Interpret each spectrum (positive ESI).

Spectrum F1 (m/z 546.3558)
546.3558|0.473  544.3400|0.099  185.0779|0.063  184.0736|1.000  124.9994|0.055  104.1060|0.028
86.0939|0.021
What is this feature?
LPC 20:3, C28H52NO7P, [M+H]+; lysophosphatidylcholine by its class-specific fragments. tR 454 s.
Assigned peaks: 124.9994 = C2H6O4P+; 184.0736 = C5H15NO4P+; 546.3558 = C28H53NO7P+ precursor

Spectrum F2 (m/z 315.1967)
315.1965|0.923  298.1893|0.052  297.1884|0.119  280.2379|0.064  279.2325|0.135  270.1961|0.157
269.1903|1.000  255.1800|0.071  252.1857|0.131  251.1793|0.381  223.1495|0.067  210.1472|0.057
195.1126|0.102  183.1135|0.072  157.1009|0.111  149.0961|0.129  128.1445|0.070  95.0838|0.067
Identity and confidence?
The ion is C20H27O3+. tR 312 s.
Assigned peaks: 149.0961 = C10H13O+ (loss of C10H14O2); 157.1009 = C12H13+ (loss of C8H14O3); 251.1793 = C19H23+ (loss of CH2O2 + H2O); 269.1903 = C19H25O+ (loss of CH2O2); 315.1965 = C20H27O3+ precursor

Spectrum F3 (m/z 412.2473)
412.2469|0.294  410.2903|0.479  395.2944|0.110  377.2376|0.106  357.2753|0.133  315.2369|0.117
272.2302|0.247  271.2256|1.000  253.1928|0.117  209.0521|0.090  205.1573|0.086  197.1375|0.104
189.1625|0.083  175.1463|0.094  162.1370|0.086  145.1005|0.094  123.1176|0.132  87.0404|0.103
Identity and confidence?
Level 3: LPE 13:0 | C18H38NO7P | [M+H]+. tR 368 s.
Assigned peaks: 123.1176 = C9H15+; 145.1005 = C11H13+; 189.1625 = C14H21+; 253.1928 = C12H30O3P+ (loss of C6H9NO4); 271.2256 = C16H31O3+ (loss of C2H8NO4P); 412.2469 = C18H39NO7P+ precursor

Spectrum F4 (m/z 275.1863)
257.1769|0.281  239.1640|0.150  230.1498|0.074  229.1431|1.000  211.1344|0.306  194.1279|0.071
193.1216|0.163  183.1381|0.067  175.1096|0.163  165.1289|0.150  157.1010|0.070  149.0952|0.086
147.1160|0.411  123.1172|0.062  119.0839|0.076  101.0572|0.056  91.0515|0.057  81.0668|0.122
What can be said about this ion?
Ion C14H27O5+, likely [M+H]+ of C14H26O5; structure open. tR 299 s.
Assigned peaks: 123.1172 = C9H15+ (loss of C5H12O5); 147.1160 = C11H15+ (loss of C3H12O5); 149.0952 = C10H13O+ (loss of C4H14O4); 157.1010 = C12H13+ (loss of C2H14O5); 183.1381 = C11H19O2+ (loss of C3H8O3); 193.1216 = C12H17O2+ (loss of C2H10O3); 229.1431 = C12H21O4+ (loss of C2H6O); 239.1640 = C14H23O3+ (loss of 2 H2O)
Possible structures for C14H26O5 [M+H]+ (probability): 21% 12-ethoxy-3-hydroxy-12-oxododecanoic acid, CCOC(=O)CCCCCCCCC(O)CC(=O)O; 9% CCOC(=O)CC(O)CCCCCCCCC(=O)O (in silico); 70% not listed

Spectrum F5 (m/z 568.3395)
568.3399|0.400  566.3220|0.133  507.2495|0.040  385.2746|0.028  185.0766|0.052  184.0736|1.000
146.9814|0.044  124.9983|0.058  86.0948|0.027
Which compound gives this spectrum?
The ion is C30H51NO7P+. tR 435 s.
Assigned peaks: 184.0736 = C5H15NO4P+; 568.3399 = C30H51NO7P+ precursor

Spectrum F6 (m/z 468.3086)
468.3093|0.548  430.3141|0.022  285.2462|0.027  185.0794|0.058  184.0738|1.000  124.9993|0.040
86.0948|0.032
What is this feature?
The ion is C22H47NO7P+. tR 396 s.
Assigned peaks: 184.0738 = C5H15NO4P+; 468.3093 = C22H47NO7P+ precursor

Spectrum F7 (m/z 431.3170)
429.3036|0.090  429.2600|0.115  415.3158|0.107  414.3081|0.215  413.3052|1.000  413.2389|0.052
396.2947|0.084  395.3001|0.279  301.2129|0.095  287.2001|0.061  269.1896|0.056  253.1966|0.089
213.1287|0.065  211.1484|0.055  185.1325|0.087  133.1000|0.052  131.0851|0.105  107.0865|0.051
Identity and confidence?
The ion is C27H43O4+. tR 340 s.
Assigned peaks: 131.0851 = C10H11+; 133.1000 = C10H13+; 185.1325 = C14H17+; 211.1484 = C16H19+; 269.1896 = C19H25O+ (loss of C8H18O3); 287.2001 = C19H27O2+ (loss of C8H16O2); 413.3052 = C27H41O3+ (loss of H2O)

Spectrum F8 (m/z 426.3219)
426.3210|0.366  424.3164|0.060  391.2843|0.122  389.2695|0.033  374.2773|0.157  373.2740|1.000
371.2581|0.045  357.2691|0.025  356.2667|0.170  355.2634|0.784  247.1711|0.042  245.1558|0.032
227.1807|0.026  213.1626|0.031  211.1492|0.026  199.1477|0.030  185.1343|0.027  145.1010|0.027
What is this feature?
Putatively cholic acid (C24H40O5, [M+NH4]+): CC(CCC(=O)O)C1CCC2C3C(O)CC4CC(O)CCC4(C)C3CC(O)C12C. tR 342 s.
Assigned peaks: 145.1010 = C11H13+; 199.1477 = C15H19+; 213.1626 = C16H21+; 355.2634 = C24H35O2+ (loss of H9NO3); 373.2740 = C24H37O3+ (loss of 2 H2O + NH3); 391.2843 = C24H39O4+ (loss of H2O + NH3); 426.3210 = C24H44NO5+ precursor

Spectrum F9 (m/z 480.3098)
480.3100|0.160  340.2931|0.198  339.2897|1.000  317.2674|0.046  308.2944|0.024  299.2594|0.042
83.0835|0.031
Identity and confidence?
lysophosphatidylethanolamine; LPE 18:1; C23H46NO7P; [M+H]+. The chain is known only by its carbons and double bonds. tR 459 s.
Assigned peaks: 317.2674 = C18H37O4+ (loss of C5H10NO3P); 339.2897 = C21H39O3+ (loss of C2H8NO4P); 480.3100 = C23H47NO7P+ precursor

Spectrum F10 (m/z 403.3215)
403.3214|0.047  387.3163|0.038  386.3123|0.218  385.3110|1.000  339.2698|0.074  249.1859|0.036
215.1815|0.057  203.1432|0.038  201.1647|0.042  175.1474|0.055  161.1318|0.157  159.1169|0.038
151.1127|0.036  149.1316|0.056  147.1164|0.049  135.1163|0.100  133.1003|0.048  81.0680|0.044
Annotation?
The ion is C26H43O3+. Likely class: Steroids and steroid derivatives. tR 464 s.
Assigned peaks: 133.1003 = C10H13+; 135.1163 = C10H15+; 147.1164 = C11H15+; 149.1316 = C11H17+; 161.1318 = C12H17+; 175.1474 = C13H19+; 385.3110 = C26H41O2+ (loss of H2O); 403.3214 = C26H43O3+ precursor

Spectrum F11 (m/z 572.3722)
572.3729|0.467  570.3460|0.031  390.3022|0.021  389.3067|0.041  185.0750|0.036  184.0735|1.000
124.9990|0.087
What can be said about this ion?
LPC 22:4, C30H54NO7P, [M+H]+ (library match). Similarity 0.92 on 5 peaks. tR 474 s.
Assigned peaks: 124.9990 = C2H6O4P+; 184.0735 = C5H15NO4P+; 572.3729 = C30H55NO7P+ precursor

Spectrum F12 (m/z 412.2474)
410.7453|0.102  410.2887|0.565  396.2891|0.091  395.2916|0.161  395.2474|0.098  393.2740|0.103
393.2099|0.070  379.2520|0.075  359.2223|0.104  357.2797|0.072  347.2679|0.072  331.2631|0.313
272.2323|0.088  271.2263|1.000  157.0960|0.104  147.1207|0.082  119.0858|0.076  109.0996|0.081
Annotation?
Fragments are those of a lysophosphatidylethanolamine. Mass fits LPE 13:0, C18H38NO7P, as [M+H]+. Branching and the place of the chain on the backbone are not determined. tR 369 s.
Assigned peaks: 119.0858 = C9H11+; 271.2263 = C16H31O3+ (loss of C2H8NO4P)

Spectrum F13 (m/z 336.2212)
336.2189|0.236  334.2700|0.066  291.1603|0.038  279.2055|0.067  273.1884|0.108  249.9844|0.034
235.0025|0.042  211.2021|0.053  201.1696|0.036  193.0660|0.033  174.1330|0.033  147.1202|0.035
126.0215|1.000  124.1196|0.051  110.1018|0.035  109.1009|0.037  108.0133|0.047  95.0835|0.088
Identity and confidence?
Ion C16H34NO4S+, likely [M+H]+ of C16H33NO4S; structure open. tR 404 s.
Assigned peaks: 126.0215 = C2H8NO3S+; 273.1884 = C15H29O2S+ (loss of CH5NO2); 336.2189 = C16H34NO4S+ precursor
Possible structures for C16H33NO4S [M+H]+ (probability): 43% N-tetradecanoyl-taurine, CCCCCCCCCCCCCC(=O)NCCS(=O)(=O)O; 57% not listed

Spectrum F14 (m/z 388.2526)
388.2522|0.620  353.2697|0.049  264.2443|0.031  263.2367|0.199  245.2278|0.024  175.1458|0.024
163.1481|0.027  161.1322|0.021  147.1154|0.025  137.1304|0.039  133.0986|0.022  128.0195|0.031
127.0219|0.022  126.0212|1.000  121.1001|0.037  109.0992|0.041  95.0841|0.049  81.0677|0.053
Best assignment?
Lipid FA 18:2 amide of taurine (C20H37NO4S, [M+H]+), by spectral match. The chain is known only by its carbons and double bonds. tR 448 s.
Assigned peaks: 121.1001 = C9H13+; 126.0212 = C2H8NO3S+; 161.1322 = C12H17+; 163.1481 = C12H19+; 263.2367 = C18H31O+ (loss of C2H7NO3S); 388.2522 = C20H38NO4S+ precursor

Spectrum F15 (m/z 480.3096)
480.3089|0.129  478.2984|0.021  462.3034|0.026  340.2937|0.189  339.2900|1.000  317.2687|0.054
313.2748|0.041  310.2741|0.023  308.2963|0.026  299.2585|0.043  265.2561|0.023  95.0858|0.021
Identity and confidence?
Lipid: LPE 18:1 (C23H46NO7P, [M+H]+). Double-bond position and branching are not determined. tR 462 s.
Assigned peaks: 299.2585 = C18H35O3+ (loss of C5H12NO4P); 317.2687 = C18H37O4+ (loss of C5H10NO3P); 339.2900 = C21H39O3+ (loss of C2H8NO4P); 480.3089 = C23H47NO7P+ precursor

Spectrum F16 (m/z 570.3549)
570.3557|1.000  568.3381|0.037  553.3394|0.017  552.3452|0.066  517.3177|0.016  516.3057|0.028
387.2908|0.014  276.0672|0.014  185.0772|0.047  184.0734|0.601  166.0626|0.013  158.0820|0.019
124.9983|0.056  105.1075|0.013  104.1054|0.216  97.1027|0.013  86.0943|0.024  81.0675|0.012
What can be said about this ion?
lysophosphatidylcholine; LPC 22:5; C30H52NO7P; [M+H]+. tR 469 s.
Assigned peaks: 184.0734 = C5H15NO4P+; 516.3057 = C26H47NO7P+ (loss of C4H6); 552.3452 = C30H51NO6P+ (loss of H2O); 570.3557 = C30H53NO7P+ precursor

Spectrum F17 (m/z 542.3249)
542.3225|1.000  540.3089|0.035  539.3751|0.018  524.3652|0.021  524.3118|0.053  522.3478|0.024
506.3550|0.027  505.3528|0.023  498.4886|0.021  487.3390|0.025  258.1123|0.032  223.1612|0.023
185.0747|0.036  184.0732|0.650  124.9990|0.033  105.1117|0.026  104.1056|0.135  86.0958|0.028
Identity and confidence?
Level 3: LPC 20:5 | C28H48NO7P | [M+H]+. tR 417 s.
Assigned peaks: 86.0958 = C5H12N+; 124.9990 = C2H6O4P+; 184.0732 = C5H15NO4P+; 258.1123 = C15H16NO3+; 524.3118 = C28H47NO6P+ (loss of H2O); 542.3225 = C28H49NO7P+ precursor

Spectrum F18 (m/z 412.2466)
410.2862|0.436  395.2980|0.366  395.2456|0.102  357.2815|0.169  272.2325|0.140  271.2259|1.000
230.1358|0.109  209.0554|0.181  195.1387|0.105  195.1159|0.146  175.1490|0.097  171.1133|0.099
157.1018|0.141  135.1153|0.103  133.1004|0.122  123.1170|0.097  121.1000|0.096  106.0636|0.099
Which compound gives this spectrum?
[M+H]+ of LPE 13:0, C18H38NO7P (rule-based lipid annotation). tR 367 s.
Assigned peaks: 121.1000 = C9H13+; 123.1170 = C9H15+; 133.1004 = C10H13+; 157.1018 = C12H13+; 195.1159 = C15H15+; 271.2259 = C16H31O3+ (loss of C2H8NO4P)

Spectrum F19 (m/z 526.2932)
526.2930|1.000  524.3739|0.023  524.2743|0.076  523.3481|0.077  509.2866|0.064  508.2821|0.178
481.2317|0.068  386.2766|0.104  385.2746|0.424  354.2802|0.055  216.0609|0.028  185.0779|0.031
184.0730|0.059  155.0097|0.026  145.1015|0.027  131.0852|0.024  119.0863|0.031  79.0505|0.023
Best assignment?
The ion is C27H45NO7P+. tR 440 s.
Assigned peaks: 131.0852 = C10H11+; 145.1015 = C11H13+; 155.0097 = C3H8O5P+; 184.0730 = C5H15NO4P+; 385.2746 = C25H37O3+ (loss of C2H8NO4P); 508.2821 = C27H43NO6P+ (loss of H2O); 526.2930 = C27H45NO7P+ precursor

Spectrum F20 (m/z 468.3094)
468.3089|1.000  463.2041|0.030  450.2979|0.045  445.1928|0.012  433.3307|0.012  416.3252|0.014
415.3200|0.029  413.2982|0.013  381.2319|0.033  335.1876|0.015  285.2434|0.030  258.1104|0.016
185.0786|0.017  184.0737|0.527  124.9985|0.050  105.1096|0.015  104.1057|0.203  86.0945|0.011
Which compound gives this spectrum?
lysophosphatidylcholine; LPC 14:0; C22H46NO7P; [M+H]+. Branching and the place of the chain on the backbone are not determined. tR 404 s.
Assigned peaks: 184.0737 = C5H15NO4P+; 450.2979 = C22H45NO6P+ (loss of H2O); 468.3089 = C22H47NO7P+ precursor

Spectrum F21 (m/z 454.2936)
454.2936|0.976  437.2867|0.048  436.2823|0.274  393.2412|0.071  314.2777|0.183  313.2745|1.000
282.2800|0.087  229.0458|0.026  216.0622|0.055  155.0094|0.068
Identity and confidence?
Fragments are those of a lysophosphatidylethanolamine. Mass fits LPE 16:0, C21H44NO7P, as [M+H]+. tR 452 s.
Assigned peaks: 155.0094 = C3H8O5P+; 216.0622 = C5H15NO6P+; 313.2745 = C19H37O3+ (loss of C2H8NO4P); 436.2823 = C21H43NO6P+ (loss of H2O); 454.2936 = C21H45NO7P+ precursor

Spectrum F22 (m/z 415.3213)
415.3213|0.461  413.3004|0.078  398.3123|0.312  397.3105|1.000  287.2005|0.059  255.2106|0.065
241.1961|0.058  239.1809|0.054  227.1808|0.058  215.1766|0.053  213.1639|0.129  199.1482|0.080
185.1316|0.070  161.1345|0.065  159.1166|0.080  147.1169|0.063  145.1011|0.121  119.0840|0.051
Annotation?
The ion is C27H43O3+. Possibly formed in the source. tR 349 s.
Assigned peaks: 145.1011 = C11H13+; 147.1169 = C11H15+; 159.1166 = C12H15+; 185.1316 = C14H17+; 199.1482 = C15H19+; 213.1639 = C16H21+; 255.2106 = C19H27+ (loss of C8H16O3); 287.2005 = C19H27O2+ (loss of C8H16O); 397.3105 = C27H41O2+ (loss of H2O); 415.3213 = C27H43O3+ precursor

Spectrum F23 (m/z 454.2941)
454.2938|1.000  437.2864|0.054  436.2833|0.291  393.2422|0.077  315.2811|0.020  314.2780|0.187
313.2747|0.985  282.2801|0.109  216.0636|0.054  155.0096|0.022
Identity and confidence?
Lipid: LPE 16:0 (C21H44NO7P, [M+H]+). tR 455 s.
Assigned peaks: 216.0636 = C5H15NO6P+; 436.2833 = C21H43NO6P+ (loss of H2O); 454.2938 = C21H45NO7P+ precursor

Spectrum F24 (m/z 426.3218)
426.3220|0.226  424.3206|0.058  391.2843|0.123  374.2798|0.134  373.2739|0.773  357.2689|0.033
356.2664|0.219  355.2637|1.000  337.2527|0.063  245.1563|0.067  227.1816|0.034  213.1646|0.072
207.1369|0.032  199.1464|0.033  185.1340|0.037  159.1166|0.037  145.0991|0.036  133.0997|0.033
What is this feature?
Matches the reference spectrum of cholic acid. Formula C24H40O5, ion [M+NH4]+, structure CC(CCC(=O)O)C1CCC2C3C(O)CC4CC(O)CCC4(C)C3CC(O)C12C. tR 344 s.
Assigned peaks: 159.1166 = C12H15+; 337.2527 = C24H33O+ (loss of H11NO4); 355.2637 = C24H35O2+ (loss of H9NO3); 373.2739 = C24H37O3+ (loss of 2 H2O + NH3); 391.2843 = C24H39O4+ (loss of H2O + NH3); 426.3220 = C24H44NO5+ precursor

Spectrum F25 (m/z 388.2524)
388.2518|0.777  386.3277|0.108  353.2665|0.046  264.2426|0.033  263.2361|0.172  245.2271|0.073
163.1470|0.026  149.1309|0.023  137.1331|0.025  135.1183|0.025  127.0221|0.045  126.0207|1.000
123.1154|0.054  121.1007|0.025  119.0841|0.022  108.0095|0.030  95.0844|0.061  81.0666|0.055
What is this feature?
FA 18:2 amide of taurine, C20H37NO4S, [M+H]+ (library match). Double-bond position and branching are not determined. tR 451 s.
Assigned peaks: 121.1007 = C9H13+; 137.1331 = C10H17+; 163.1470 = C12H19+; 263.2361 = C18H31O+ (loss of C2H7NO3S); 388.2518 = C20H38NO4S+ precursor

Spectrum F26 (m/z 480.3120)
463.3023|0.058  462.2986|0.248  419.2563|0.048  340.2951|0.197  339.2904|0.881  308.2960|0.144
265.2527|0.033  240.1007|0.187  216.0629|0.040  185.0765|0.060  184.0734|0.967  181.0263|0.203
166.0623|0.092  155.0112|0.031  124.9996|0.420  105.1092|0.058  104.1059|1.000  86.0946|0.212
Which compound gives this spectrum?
The ion is C23H47NO7P+. Likely class: Glycerophospholipids. tR 473 s.
Assigned peaks: 104.1059 = C5H14NO+; 124.9996 = C2H6O4P+; 166.0623 = C5H13NO3P+; 181.0263 = C5H10O5P+; 184.0734 = C5H15NO4P+; 216.0629 = C5H15NO6P+; 419.2563 = C21H40O6P+ (loss of C2H7NO); 462.2986 = C23H45NO6P+ (loss of H2O)

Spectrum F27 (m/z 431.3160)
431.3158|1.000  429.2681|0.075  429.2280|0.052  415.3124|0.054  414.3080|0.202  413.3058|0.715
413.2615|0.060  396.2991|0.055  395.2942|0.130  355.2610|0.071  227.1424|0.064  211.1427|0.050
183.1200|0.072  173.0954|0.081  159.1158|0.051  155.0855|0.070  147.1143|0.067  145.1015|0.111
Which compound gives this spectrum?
The ion is C27H43O4+. tR 367 s.
Assigned peaks: 145.1015 = C11H13+; 155.0855 = C12H11+; 159.1158 = C12H15+; 173.0954 = C12H13O+; 227.1424 = C16H19O+; 355.2610 = C24H35O2+ (loss of C3H8O2); 395.2942 = C27H39O2+ (loss of 2 H2O); 413.3058 = C27H41O3+ (loss of H2O); 431.3158 = C27H43O4+ precursor

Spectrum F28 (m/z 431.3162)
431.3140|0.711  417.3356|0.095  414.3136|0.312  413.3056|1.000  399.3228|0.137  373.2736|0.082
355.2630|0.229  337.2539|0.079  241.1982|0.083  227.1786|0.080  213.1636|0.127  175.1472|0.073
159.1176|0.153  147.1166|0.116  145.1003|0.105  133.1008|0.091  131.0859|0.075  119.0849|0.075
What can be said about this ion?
The ion is C27H43O4+. tR 300 s.
Assigned peaks: 119.0849 = C9H11+; 131.0859 = C10H11+; 133.1008 = C10H13+; 145.1003 = C11H13+; 147.1166 = C11H15+; 159.1176 = C12H15+; 175.1472 = C13H19+; 213.1636 = C16H21+; 227.1786 = C17H23+; 355.2630 = C24H35O2+ (loss of C3H8O2); 373.2736 = C24H37O3+ (loss of C3H6O); 413.3056 = C27H41O3+ (loss of H2O); 414.3136 = C27H42O3+•; 431.3140 = C27H43O4+ precursor

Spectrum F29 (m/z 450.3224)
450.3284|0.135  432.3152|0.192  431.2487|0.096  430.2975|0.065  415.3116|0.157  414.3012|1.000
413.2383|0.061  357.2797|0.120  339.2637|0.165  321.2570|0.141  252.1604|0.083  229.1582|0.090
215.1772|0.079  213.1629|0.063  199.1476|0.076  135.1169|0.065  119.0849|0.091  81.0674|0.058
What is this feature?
Glycoursodeoxycholic acid, CC(CCC(=O)NCC(=O)O)C1CCC2C3C(O)CC4CC(O)CCC4(C)C3CCC12C or a close isomer (C26H43NO5, [M+H]+). Likely class: Steroids and steroid derivatives. tR 359 s.
Assigned peaks: 119.0849 = C9H11+; 135.1169 = C10H15+; 199.1476 = C15H19+; 213.1629 = C16H21+; 229.1582 = C16H21O+; 321.2570 = C24H33+ (loss of C2H11NO5); 357.2797 = C24H37O2+ (loss of C2H7NO3); 414.3012 = C26H40NO3+ (loss of 2 H2O)

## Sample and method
Species: Mus musculus
MS platform: maXis
Preparation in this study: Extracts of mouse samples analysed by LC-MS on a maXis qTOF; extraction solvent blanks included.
Run details: genotype: Iga knockout; model: MUP-uPA
Dataset: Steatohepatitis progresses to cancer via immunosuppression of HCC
Tags: HCC, NAFLD, NASH
